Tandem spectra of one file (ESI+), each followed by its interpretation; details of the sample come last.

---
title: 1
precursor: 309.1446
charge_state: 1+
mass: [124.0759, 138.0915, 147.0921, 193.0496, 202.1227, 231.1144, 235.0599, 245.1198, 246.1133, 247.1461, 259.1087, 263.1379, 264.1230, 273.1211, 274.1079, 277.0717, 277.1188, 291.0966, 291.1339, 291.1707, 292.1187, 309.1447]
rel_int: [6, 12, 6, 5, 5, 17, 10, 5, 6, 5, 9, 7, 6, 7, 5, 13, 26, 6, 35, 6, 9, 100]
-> The ion is C15H21N2O5+. RT = 3.4 min.
Peak assignments: 124.0759 C7H10NO+; 138.0915 C8H12NO+; 147.0921 C9H11N2+; 193.0496 C10H9O4+; 202.1227 C13H16NO+; 235.0599 C12H11O5+; 246.1133 C14H16NO3+; 259.1087 C14H15N2O3+; 264.1230 C14H18NO4+; 274.1079 C15H16NO4+; 277.1188 C14H17N2O4+; 291.1339 C15H19N2O4+; 292.1187 C15H18NO5+; 309.1447 C15H21N2O5+ precursor

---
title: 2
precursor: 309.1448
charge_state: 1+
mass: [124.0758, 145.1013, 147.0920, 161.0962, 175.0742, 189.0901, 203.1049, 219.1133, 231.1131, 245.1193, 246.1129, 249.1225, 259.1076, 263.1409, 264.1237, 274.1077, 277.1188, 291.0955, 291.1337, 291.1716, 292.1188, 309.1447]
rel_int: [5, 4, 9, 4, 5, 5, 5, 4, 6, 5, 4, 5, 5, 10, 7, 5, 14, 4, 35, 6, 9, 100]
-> C15H21N2O5+; most likely C15H20N2O5 as [M+H]+. No structure assigned. RT = 3.5 min.
Peak assignments: 124.0758 C7H10NO+; 147.0920 C9H11N2+; 161.0962 C11H13O+; 219.1133 C12H15N2O2+; 231.1131 C13H15N2O2+; 246.1129 C14H16NO3+; 259.1076 C14H15N2O3+; 264.1237 C14H18NO4+; 274.1077 C15H16NO4+; 277.1188 C14H17N2O4+; 291.1337 C15H19N2O4+; 292.1188 C15H18NO5+; 309.1447 C15H21N2O5+ precursor

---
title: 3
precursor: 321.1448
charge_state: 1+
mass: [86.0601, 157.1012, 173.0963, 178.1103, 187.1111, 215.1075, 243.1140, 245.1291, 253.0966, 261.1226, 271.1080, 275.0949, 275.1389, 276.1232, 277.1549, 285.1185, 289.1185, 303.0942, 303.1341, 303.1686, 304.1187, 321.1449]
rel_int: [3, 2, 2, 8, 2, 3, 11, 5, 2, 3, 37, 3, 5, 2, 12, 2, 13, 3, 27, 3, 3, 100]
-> The ion is C16H21N2O5+. RT = 3.4 min.
Peak assignments: 86.0601 C4H8NO+; 157.1012 C12H13+; 173.0963 C12H13O+; 178.1103 C10H14N2O+•; 187.1111 C13H15O+; 215.1075 C14H15O2+; 243.1140 C14H15N2O2+; 245.1291 C14H17N2O2+; 253.0966 C15H13N2O2+; 271.1080 C15H15N2O3+; 275.1389 C15H19N2O3+; 276.1232 C15H18NO4+; 277.1549 C15H21N2O3+; 289.1185 C15H17N2O4+; 303.1341 C16H19N2O4+; 304.1187 C16H18NO5+; 321.1449 C16H21N2O5+ precursor

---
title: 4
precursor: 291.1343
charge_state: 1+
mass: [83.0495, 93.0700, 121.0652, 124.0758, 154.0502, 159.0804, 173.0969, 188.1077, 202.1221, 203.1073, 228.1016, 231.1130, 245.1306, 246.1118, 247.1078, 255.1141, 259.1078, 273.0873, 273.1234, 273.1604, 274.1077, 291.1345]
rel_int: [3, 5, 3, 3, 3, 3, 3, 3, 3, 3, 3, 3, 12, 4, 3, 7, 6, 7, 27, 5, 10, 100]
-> The ion is C15H19N2O4+. RT = 3.5 min.
Peak assignments: 83.0495 C5H7O+; 93.0700 C7H9+; 121.0652 C8H9O+; 124.0758 C7H10NO+; 154.0502 C7H8NO3+; 159.0804 C11H11O+; 173.0969 C12H13O+; 188.1077 C12H14NO+; 202.1221 C13H16NO+; 203.1073 C13H15O2+; 228.1016 C14H14NO2+; 231.1130 C13H15N2O2+; 246.1118 C14H16NO3+; 247.1078 C13H15N2O3+; 259.1078 C14H15N2O3+; 273.1234 C15H17N2O3+; 274.1077 C15H16NO4+; 291.1345 C15H19N2O4+ precursor

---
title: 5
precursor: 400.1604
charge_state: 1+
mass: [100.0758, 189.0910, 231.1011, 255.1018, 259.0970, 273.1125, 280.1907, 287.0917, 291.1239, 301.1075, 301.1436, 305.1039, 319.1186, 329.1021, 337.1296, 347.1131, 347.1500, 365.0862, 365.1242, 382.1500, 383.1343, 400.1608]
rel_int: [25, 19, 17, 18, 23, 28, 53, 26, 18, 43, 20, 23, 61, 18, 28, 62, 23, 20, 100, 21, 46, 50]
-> The ion is C18H26NO9+. RT = 3.4 min.
Peak assignments: 189.0910 C12H13O2+; 231.1011 C14H15O3+; 255.1018 C16H15O3+; 259.0970 C15H15O4+; 273.1125 C16H17O4+; 287.0917 C16H15O5+; 291.1239 C16H19O5+; 301.1075 C17H17O5+; 319.1186 C17H19O6+; 329.1021 C18H17O6+; 337.1296 C17H21O7+; 347.1131 C18H19O7+; 365.1242 C18H21O8+; 382.1500 C18H24NO8+; 383.1343 C18H23O9+; 400.1608 C18H26NO9+ precursor

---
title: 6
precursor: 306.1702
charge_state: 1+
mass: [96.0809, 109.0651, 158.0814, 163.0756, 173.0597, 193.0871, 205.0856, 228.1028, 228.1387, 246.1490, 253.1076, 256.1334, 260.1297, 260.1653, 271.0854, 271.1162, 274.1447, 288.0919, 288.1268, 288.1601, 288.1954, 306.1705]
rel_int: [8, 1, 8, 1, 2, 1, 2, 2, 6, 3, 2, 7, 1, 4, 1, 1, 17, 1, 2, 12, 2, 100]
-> C17H24NO4+; most likely C17H23NO4 as [M+H]+. No structure assigned. RT = 3.5 min.
Peak assignments: 96.0809 C6H10N+; 109.0651 C7H9O+; 158.0814 C7H12NO3+; 163.0756 C10H11O2+; 173.0597 C11H9O2+; 193.0871 C11H13O3+; 205.0856 C12H13O3+; 228.1028 C14H14NO2+; 228.1387 C15H18NO+; 246.1490 C15H20NO2+; 256.1334 C16H18NO2+; 260.1653 C16H22NO2+; 274.1447 C16H20NO3+; 288.1601 C17H22NO3+; 306.1705 C17H24NO4+ precursor

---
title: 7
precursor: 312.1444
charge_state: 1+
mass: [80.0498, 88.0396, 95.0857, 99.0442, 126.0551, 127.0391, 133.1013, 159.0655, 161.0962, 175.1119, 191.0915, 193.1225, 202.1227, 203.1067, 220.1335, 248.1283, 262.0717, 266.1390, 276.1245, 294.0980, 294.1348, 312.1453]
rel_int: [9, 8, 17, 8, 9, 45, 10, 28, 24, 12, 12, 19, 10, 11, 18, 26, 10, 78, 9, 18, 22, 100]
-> C15H22NO6+; most likely C15H21NO6 as [M+H]+. No structure assigned. RT = 3.4 min.
Peak assignments: 80.0498 C5H6N+; 88.0396 C3H6NO2+; 95.0857 C7H11+; 99.0442 C5H7O2+; 126.0551 C6H8NO2+; 127.0391 C6H7O3+; 133.1013 C10H13+; 159.0655 C7H11O4+; 161.0962 C11H13O+; 175.1119 C12H15O+; 191.0915 C8H15O5+; 193.1225 C12H17O2+; 202.1227 C13H16NO+; 203.1067 C13H15O2+; 220.1335 C13H18NO2+; 248.1283 C14H18NO3+; 266.1390 C14H20NO4+; 294.1348 C15H20NO5+; 312.1453 C15H22NO6+ precursor

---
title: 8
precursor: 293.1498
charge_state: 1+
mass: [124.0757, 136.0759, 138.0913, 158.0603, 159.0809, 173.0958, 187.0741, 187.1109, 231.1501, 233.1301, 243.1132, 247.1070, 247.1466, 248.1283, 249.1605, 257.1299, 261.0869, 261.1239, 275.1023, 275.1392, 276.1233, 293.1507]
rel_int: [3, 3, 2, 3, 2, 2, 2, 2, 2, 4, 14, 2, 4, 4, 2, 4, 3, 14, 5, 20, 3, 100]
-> Ion formula probably C15H21N2O4+. May be an in-source fragment. RT = 3.4 min.
Peak assignments: 124.0757 C7H10NO+; 136.0759 C8H10NO+; 138.0913 C8H12NO+; 158.0603 C10H8NO+; 159.0809 C11H11O+; 173.0958 C12H13O+; 231.1501 C14H19N2O+; 243.1132 C14H15N2O2+; 247.1070 C13H15N2O3+; 248.1283 C14H18NO3+; 249.1605 C14H21N2O2+; 261.1239 C14H17N2O3+; 275.1392 C15H19N2O3+; 276.1233 C15H18NO4+; 293.1507 C15H21N2O4+ precursor

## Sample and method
Source given for the study: environmental samples
Instrument: Q Exactive
This injection: extract: solid phase extraction (PPL), methanol; setting: Station M; material: dissolved organic matter from seawater (PPL extract); method: C18 reverse phase, Q Exactive, positive ESI
Data set: Lab ETNP 2017 and 2018
